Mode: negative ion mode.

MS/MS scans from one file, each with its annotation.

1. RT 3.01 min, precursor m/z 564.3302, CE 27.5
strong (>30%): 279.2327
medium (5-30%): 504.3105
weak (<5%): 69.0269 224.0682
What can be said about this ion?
Ion C27H51NO9P-, likely [M+HCOO]- of C26H50NO7P; structure open.
Peak assignments: 504.3105 C25H47NO7P- (C2H4O2 lost); 279.2327 C18H31O2-

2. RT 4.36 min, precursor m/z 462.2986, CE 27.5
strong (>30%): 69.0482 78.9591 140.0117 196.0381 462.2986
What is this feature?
The ion is C23H45NO6P-.
Peak assignments: 462.2986 precursor; 196.0381 C5H11NO5P-; 140.0117 C2H7NO4P-; 78.9591 O3P-

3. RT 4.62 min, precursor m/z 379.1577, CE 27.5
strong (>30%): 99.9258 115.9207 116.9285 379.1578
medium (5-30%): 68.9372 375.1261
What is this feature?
No confident match or formula.

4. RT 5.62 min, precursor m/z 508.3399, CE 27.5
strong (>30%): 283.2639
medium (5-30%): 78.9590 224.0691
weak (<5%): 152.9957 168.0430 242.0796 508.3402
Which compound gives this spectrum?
Ion C25H51NO7P-, likely [M-H]- of C25H52NO7P; structure open.
Chance of each structure for C25H52NO7P [M-H]-: CCCCCCCCCCCCCCCCCC(=O)OCC(O)COP(=O)(O)OCCN(C)C (0.47); other (0.53)
Peak assignments: 508.3402 precursor; 283.2639 C18H35O2-; 224.0691 C7H15NO5P-; 78.9590 O3P-

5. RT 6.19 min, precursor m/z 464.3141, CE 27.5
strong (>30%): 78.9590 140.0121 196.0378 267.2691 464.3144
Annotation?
The ion is C23H47NO6P-.
Peak assignments: 464.3144 precursor; 267.2691 C18H35O-; 196.0378 C5H11NO5P-; 140.0121 C2H7NO4P-; 78.9590 O3P-

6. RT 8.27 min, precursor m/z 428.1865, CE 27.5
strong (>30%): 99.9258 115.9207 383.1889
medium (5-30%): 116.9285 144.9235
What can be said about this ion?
Unassigned.

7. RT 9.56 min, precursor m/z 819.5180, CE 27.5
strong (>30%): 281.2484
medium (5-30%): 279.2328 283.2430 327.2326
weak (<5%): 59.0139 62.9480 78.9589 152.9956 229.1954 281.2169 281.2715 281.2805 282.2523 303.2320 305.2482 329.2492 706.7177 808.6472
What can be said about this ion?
Fragments are those of a phosphatidylglycerol (or its isomer BMP). Mass fits PG 18:1_22:6, C46H77O10P, as [M-H]-.
Peak assignments: 327.2326 C22H31O2-; 305.2482 C20H33O2-; 283.2430 C21H31-; 281.2484 C18H33O2-; 279.2328 C18H31O2-

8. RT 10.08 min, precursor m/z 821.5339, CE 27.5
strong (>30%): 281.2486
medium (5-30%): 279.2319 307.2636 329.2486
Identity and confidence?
Ion C46H78O10P-, likely [M-H]- of C46H79O10P; structure open.
Peak assignments: 329.2486 C22H33O2-; 307.2636 C20H35O2-; 281.2486 C18H33O2-; 279.2319 C18H31O2-
